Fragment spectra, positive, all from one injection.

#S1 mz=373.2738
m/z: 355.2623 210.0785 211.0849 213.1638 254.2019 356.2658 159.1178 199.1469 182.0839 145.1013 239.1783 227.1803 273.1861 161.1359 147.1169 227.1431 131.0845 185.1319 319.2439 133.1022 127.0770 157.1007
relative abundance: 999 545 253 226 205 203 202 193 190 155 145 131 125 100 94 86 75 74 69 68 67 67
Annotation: [M+H-2H2O]+ of C24H40O5: cholic acid, CC(CCC(=O)O)C1CCC2C3C(O)CC4CC(O)CCC4(C)C3CC(O)C12C, or an isomer much like it. Observed at 314 s.
Annotated peaks: 131.0845 C10H11+ | 145.1013 C11H13+ | 147.1169 C11H15+ | 157.1007 C12H13+ | 185.1319 C14H17+ | 199.1469 C15H19+ | 213.1638 C16H21+ | 227.1431 C16H19O+ | 227.1803 C17H23+ | 239.1783 C18H23+ | 254.2019 C19H26+• | 273.1861 C18H25O2+ | 355.2623 C24H35O2+ (H2O lost)
Candidates for C24H40O5 [M+H-2H2O]+, with the chance of each: cholic acid, CC(CCC(=O)O)C1CCC2C3C(O)CC4CC(O)CCC4(C)C3CC(O)C12C (0.48) | avicholic acid, CC(CCC(=O)O)C1C(O)CC2C3C(O)CC4CC(O)CCC4(C)C3CCC21C (0.06) | CC(CCC(=O)O)C1CC2C3C(O)CC4CC(O)CCC4(C)C3CC(O)C2(C)C1 (0.04) | CC(CCC(=O)O)C1CCC2C3C(O)CC4CC(O)CCC4(C)C3C(O)CC12C (0.03) | Cygnocholic acid, CC(CCC(=O)O)C1CC(O)C2C3C(O)CC4CC(O)CCC4(C)C3CCC12C (0.03) | not listed (0.36)

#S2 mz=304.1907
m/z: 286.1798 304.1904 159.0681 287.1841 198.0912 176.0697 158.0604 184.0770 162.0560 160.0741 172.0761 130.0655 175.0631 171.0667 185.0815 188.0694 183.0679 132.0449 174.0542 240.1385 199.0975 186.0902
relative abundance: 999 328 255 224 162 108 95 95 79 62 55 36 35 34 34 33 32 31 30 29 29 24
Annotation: Composition C18H26NO3+; not identified further. Observed at 315 s.
Annotated peaks: 158.0604 C10H8NO+ | 159.0681 C10H9NO+• | 172.0761 C11H10NO+ | 176.0697 C10H10NO2+ | 286.1798 C18H24NO2+ (H2O lost) | 304.1904 C18H26NO3+ (precursor)

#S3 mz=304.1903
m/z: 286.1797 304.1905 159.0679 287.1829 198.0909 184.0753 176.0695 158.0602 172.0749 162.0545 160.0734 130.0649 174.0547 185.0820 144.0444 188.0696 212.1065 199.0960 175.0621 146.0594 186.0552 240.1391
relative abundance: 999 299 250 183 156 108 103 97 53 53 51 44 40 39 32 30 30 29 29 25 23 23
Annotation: Composition C18H26NO3+; not identified further. Class: Quinolines and derivatives. Observed at 317 s.
Annotated peaks: 130.0649 C9H8N+ | 158.0602 C10H8NO+ | 159.0679 C10H9NO+• | 162.0545 C9H8NO2+ | 172.0749 C11H10NO+ | 174.0547 C10H8NO2+ | 176.0695 C10H10NO2+ | 286.1797 C18H24NO2+ (H2O lost) | 304.1905 C18H26NO3+ (precursor)

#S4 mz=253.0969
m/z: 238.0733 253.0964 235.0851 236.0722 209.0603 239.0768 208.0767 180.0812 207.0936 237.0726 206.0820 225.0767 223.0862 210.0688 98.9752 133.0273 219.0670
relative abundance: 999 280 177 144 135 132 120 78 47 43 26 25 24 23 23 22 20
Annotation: C15H13N2O2+; most likely C15H12N2O2 as [M+H]+. No structure assigned. Class: Anthracenes. Observed at 317 s.
Annotated peaks: 180.0812 C13H10N+ (C2H3NO2 lost) | 208.0767 C14H10NO+ (CH3NO lost) | 209.0603 C14H9O2+ (CH4N2 lost) | 235.0851 C15H11N2O+ (H2O lost) | 238.0733 C14H10N2O2+• | 253.0964 C15H13N2O2+ (precursor)
Candidates for C15H12N2O2 [M+H]+, with the chance of each: 1-amino-4-(methylamino)anthracene-9,10-dione, CNc1ccc(N)c2c1C(=O)c1ccccc1C2=O (0.35) | 1,3-diamino-2-methylanthracene-9,10-dione, Cc1c(N)cc2c(c1N)C(=O)c1ccccc1C2=O (0.03) | 1-amino-2-(methylamino)anthracene-9,10-dione, CNc1ccc2c(c1N)C(=O)c1ccccc1C2=O (0.03) | not listed (0.59)

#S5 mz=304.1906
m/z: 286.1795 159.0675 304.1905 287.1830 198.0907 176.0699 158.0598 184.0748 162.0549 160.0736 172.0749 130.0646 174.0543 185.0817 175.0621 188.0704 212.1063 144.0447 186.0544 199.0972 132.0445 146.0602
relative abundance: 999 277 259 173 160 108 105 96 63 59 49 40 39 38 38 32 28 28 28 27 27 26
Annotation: Composition C18H26NO3+; not identified further. Class: Quinolines and derivatives. Observed at 318 s.
Annotated peaks: 130.0646 C9H8N+ | 158.0598 C10H8NO+ | 159.0675 C10H9NO+• | 162.0549 C9H8NO2+ | 172.0749 C11H10NO+ | 176.0699 C10H10NO2+ | 286.1795 C18H24NO2+ (H2O lost) | 304.1905 C18H26NO3+ (precursor)

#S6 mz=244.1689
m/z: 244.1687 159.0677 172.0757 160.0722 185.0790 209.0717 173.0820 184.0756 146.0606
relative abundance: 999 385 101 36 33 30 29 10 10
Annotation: Best structure, with high confidence: HHQ, CCCCCCCc1cc(=O)c2ccccc2[nH]1 (C16H21NO, [M+H]+). Class: Quinolines and derivatives. Observed at 319 s.
Annotated peaks: 159.0677 C10H9NO+• | 172.0757 C11H10NO+ from *CCc1cc(=O)c2ccccc2[nH]1 | 244.1687 C16H22NO+ (precursor)
Candidates for C16H21NO [M+H]+, with the chance of each: HHQ, CCCCCCCc1cc(=O)c2ccccc2[nH]1 (0.98) | not listed (0.02)

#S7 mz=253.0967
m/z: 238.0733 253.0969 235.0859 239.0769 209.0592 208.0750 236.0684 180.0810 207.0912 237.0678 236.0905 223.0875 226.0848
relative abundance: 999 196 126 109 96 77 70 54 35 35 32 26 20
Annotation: C15H13N2O2+; most likely C15H12N2O2 as [M+H]+. No structure assigned. Class: Anthracenes. Observed at 319 s.
Annotated peaks: 180.0810 C13H10N+ (C2H3NO2 lost) | 208.0750 C14H10NO+ (CH3NO lost) | 209.0592 C14H9O2+ (CH4N2 lost) | 235.0859 C15H11N2O+ (H2O lost) | 236.0684 C15H10NO2+ (NH3 lost) | 238.0733 C14H10N2O2+• | 253.0969 C15H13N2O2+ (precursor)
Candidates for C15H12N2O2 [M+H]+, with the chance of each: 1-amino-4-(methylamino)anthracene-9,10-dione, CNc1ccc(N)c2c1C(=O)c1ccccc1C2=O (0.35) | 1,3-diamino-2-methylanthracene-9,10-dione, Cc1c(N)cc2c(c1N)C(=O)c1ccccc1C2=O (0.03) | 1-amino-2-(methylamino)anthracene-9,10-dione, CNc1ccc2c(c1N)C(=O)c1ccccc1C2=O (0.03) | not listed (0.59)

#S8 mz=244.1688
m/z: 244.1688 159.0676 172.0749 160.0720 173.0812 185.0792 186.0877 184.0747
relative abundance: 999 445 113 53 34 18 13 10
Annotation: Best structure, with high confidence: HHQ, CCCCCCCc1cc(=O)c2ccccc2[nH]1 (C16H21NO, [M+H]+). Observed at 320 s.
Annotated peaks: 159.0676 C10H9NO+• | 172.0749 C11H10NO+ from *CCc1cc(=O)c2ccccc2[nH]1 | 244.1688 C16H22NO+ (precursor)
Candidates for C16H21NO [M+H]+, with the chance of each: HHQ, CCCCCCCc1cc(=O)c2ccccc2[nH]1 (1.00) | not listed (0.00)

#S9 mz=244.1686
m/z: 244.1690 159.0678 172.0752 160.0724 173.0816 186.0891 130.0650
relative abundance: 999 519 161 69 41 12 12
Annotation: Best structure, with high confidence: HHQ, CCCCCCCc1cc(=O)c2ccccc2[nH]1 (C16H21NO, [M+H]+). Class: Quinolines and derivatives. Observed at 323 s.
Annotated peaks: 159.0678 C10H9NO+• | 172.0752 C11H10NO+ from *CCc1cc(=O)c2ccccc2[nH]1 | 244.1690 C16H22NO+ (precursor)
Candidates for C16H21NO [M+H]+, with the chance of each: HHQ, CCCCCCCc1cc(=O)c2ccccc2[nH]1 (1.00) | not listed (0.00)

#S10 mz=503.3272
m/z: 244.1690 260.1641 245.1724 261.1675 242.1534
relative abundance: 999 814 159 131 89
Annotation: Unassigned. Observed at 323 s.

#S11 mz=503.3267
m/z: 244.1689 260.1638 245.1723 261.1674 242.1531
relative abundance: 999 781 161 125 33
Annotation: No confident match or formula. Observed at 324 s.

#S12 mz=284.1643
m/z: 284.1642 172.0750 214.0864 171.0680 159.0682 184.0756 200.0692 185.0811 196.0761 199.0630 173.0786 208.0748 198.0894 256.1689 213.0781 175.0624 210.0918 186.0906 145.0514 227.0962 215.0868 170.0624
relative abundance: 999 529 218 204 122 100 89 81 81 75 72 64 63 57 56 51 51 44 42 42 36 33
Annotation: C18H22NO2+; most likely C18H21NO2 as [M+H]+. No structure assigned. Class: Quinolines and derivatives. Observed at 330 s.
Annotated peaks: 159.0682 C10H9NO+• | 171.0680 C11H9NO+• | 172.0750 C11H10NO+ | 184.0756 C12H10NO+ | 186.0906 C12H12NO+ (C6H10O lost) | 196.0761 C13H10NO+ (C5H12O lost) | 198.0894 C13H12NO+ (C5H10O lost) | 199.0630 C12H9NO2+• | 200.0692 C12H10NO2+ (C6H12 lost) | 210.0918 C14H12NO+ (C4H10O lost) | 213.0781 C13H11NO2+• | 214.0864 C13H12NO2+ (C5H10 lost) | 256.1689 C17H22NO+ (CO lost) | 284.1642 C18H22NO2+ (precursor)

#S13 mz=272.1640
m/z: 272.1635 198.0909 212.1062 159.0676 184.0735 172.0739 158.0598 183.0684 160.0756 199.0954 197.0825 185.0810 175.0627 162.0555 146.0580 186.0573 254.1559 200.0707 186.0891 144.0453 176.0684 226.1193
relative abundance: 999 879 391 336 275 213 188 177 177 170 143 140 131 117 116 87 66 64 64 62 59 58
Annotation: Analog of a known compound (CCCCCC=CCc1c(C)c(O)c2ccccc2[n+]1[O-]); mass difference -14.0157, -CH2. Ion C17H22NO2+, neutral C17H21NO2. Suggests one CH2 fewer (demethylated form or lower homolog). The formula is firmer than the structure. Observed at 331 s.
Annotated peaks: 144.0453 C9H6NO+ | 158.0598 C10H8NO+ | 159.0676 C10H9NO+• | 160.0756 C10H10NO+ | 162.0555 C9H8NO2+ | 175.0627 C10H9NO2+• | 183.0684 C12H9NO+• | 197.0825 C13H11NO+• | 198.0909 C13H12NO+ (C4H10O lost) | 212.1062 C14H14NO+ (C3H8O lost) | 272.1635 C17H22NO2+ (precursor)

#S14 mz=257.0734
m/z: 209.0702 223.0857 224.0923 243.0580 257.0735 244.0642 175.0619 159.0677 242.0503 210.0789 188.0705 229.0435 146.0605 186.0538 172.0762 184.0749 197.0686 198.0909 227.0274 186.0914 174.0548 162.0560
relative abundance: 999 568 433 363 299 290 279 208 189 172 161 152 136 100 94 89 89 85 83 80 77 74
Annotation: Best formula C14H12N2OS as [M+H]+; not identified further. Observed at 331 s.
Annotated peaks: 146.0605 C9H8NO+ | 159.0677 C10H9NO+• | 172.0762 C11H10NO+ (C3H3NS lost) | 184.0749 C12H10NO+ (C2H3NS lost) | 186.0914 C12H12NO+ (C2HNS lost) | 198.0909 C13H12NO+ (CHNS lost) | 209.0702 C13H9N2O+ (CH4S lost) | 210.0789 C13H10N2O+• | 223.0857 C14H11N2O+ (H2S lost) | 224.0923 C14H12N2O+• | 227.0274 C12H7N2OS+ (C2H6 lost) | 229.0435 C12H9N2OS+ (C2H4 lost) | 242.0503 C13H10N2OS+• | 243.0580 C13H11N2OS+ (CH2 lost) | 244.0642 C13H12N2OS+• | 257.0735 C14H13N2OS+ (precursor)

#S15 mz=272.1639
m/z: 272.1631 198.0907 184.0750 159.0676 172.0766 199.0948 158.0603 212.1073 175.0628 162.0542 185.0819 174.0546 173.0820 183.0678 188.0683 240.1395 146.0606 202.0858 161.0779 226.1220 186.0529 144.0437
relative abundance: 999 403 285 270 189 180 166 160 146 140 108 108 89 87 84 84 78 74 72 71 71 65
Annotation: Level 3: related to the [M+H]+ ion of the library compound, CCCCCC=CCc1c(C)c(O)c2ccccc2[n+]1[O-], with -CH2 (-14.0157 Da). So [M+H]+ of C17H21NO2. Most simply one CH2 fewer (demethylated form or lower homolog), position undetermined. The link is tentative. Observed at 334 s.
Annotated peaks: 144.0437 C9H6NO+ | 146.0606 C9H8NO+ | 158.0603 C10H8NO+ | 159.0676 C10H9NO+• | 162.0542 C9H8NO2+ | 172.0766 C11H10NO+ | 174.0546 C10H8NO2+ (C7H14 lost) | 175.0628 C10H9NO2+• | 183.0678 C12H9NO+• | 184.0750 C12H10NO+ (C5H12O lost) | 185.0819 C12H11NO+• | 198.0907 C13H12NO+ (C4H10O lost) | 202.0858 C12H12NO2+ (C5H10 lost) | 212.1073 C14H14NO+ (C3H8O lost) | 226.1220 C15H16NO+ (C2H6O lost) | 240.1395 C16H18NO+ (CH4O lost) | 272.1631 C17H22NO2+ (precursor)

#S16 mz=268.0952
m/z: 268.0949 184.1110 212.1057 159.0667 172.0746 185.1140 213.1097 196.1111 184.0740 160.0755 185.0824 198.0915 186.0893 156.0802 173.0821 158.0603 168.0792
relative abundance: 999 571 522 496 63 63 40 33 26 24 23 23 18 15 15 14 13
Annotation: Composition C16H14NO3+; not identified further. Observed at 339 s.
Annotated peaks: 159.0667 C10H9NO+• | 160.0755 C10H10NO+ | 172.0746 C11H10NO+ (C5H4O2 lost) | 184.0740 C12H10NO+ (C4H4O2 lost) | 184.1110 C13H14N+ (C3O3 lost) | 196.1111 C14H14N+ (C2O3 lost) | 212.1057 C14H14NO+ (C2O2 lost) | 268.0949 C16H14NO3+ (precursor)

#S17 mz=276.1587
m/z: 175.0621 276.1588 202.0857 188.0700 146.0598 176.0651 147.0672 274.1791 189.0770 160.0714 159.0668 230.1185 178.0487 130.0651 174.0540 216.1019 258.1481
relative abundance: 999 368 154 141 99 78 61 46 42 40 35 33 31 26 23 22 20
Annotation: C16H22NO3+; most likely C16H21NO3 as [M+H]+. No structure assigned. Class: Quinolines and derivatives. Observed at 343 s.
Annotated peaks: 146.0598 C9H8NO+ | 175.0621 C10H9NO2+• | 188.0700 C11H10NO2+ (C5H12O lost) | 202.0857 C12H12NO2+ (C4H10O lost) | 276.1588 C16H22NO3+ (precursor)
Candidates for C16H21NO3 [M+H]+, with the chance of each: CCCCCCCc1c(O)c(O)c2ccccc2[n+]1[O-] (in silico) (0.10) | 3-hydroxy-2-(7-hydroxyheptyl)-1H-quinolin-4-one, OCCCCCCCc1nc2ccccc2c(O)c1O (in silico) (0.03) | not listed (0.87)

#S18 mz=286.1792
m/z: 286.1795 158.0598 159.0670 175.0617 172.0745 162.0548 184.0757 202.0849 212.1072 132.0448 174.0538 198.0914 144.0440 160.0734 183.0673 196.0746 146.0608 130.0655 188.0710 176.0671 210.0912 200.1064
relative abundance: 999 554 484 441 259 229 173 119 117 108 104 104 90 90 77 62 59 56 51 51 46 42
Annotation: [M+H]+ of C18H23NO2; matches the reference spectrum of CCCCCC=CCc1c(C)c(O)c2ccccc2[n+]1[O-]. Observed at 343 s.
Annotated peaks: 130.0655 C9H8N+ | 132.0448 C8H6NO+ | 144.0440 C9H6NO+ | 146.0608 C9H8NO+ | 158.0598 C10H8NO+ | 159.0670 C10H9NO+• | 162.0548 C9H8NO2+ | 172.0745 C11H10NO+ | 174.0538 C10H8NO2+ from *c1c(C)c(O)c2ccccc2[n+]1[O-] | 175.0617 C10H9NO2+• | 183.0673 C12H9NO+• | 184.0757 C12H10NO+ | 188.0710 C11H10NO2+ from *Cc1c(C)c(O)c2ccccc2[n+]1[O-] | 198.0914 C13H12NO+ (C5H12O lost) | 200.1064 C13H14NO+ (C5H10O lost) | 202.0849 C12H12NO2+ (C6H12 lost) | 212.1072 C14H14NO+ (C4H10O lost) | 286.1795 C18H24NO2+ (precursor)

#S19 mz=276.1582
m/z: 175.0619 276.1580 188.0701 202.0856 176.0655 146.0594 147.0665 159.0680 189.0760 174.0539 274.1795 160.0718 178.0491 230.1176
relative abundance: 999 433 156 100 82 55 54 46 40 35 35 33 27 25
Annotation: C16H22NO3+; most likely C16H21NO3 as [M+H]+. No structure assigned. Class: Quinolines and derivatives. Observed at 345 s.
Annotated peaks: 146.0594 C9H8NO+ | 175.0619 C10H9NO2+• | 188.0701 C11H10NO2+ (C5H12O lost) | 202.0856 C12H12NO2+ (C4H10O lost) | 276.1580 C16H22NO3+ (precursor)
Candidates for C16H21NO3 [M+H]+, with the chance of each: CCCCCCCc1c(O)c(O)c2ccccc2[n+]1[O-] (in silico) (0.10) | 3-hydroxy-2-(7-hydroxyheptyl)-1H-quinolin-4-one, OCCCCCCCc1nc2ccccc2c(O)c1O (in silico) (0.03) | not listed (0.87)

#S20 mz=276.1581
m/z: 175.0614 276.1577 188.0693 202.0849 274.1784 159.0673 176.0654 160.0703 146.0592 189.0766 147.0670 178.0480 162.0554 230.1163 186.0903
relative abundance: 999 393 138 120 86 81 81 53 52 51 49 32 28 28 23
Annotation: C16H22NO3+; most likely C16H21NO3 as [M+H]+. No structure assigned. Class: Quinolines and derivatives. Observed at 346 s.
Annotated peaks: 146.0592 C9H8NO+ | 175.0614 C10H9NO2+• | 188.0693 C11H10NO2+ (C5H12O lost) | 202.0849 C12H12NO2+ (C4H10O lost) | 276.1577 C16H22NO3+ (precursor)
Candidates for C16H21NO3 [M+H]+, with the chance of each: CCCCCCCc1c(O)c(O)c2ccccc2[n+]1[O-] (in silico) (0.10) | 3-hydroxy-2-(7-hydroxyheptyl)-1H-quinolin-4-one, OCCCCCCCc1nc2ccccc2c(O)c1O (in silico) (0.03) | not listed (0.87)

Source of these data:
Source: Pseudomonas aeruginosa
MS platform: impact
Study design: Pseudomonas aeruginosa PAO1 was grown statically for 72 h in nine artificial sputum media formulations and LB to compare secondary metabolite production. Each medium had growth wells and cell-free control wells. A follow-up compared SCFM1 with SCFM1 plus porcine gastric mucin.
Porcine gastric mucin % w/v: 0.5
Medium: SCFM3 artificial sputum medium
Strain: PAO1
Time: 72 h
Setting: static 24-well plate, 37 C
Project: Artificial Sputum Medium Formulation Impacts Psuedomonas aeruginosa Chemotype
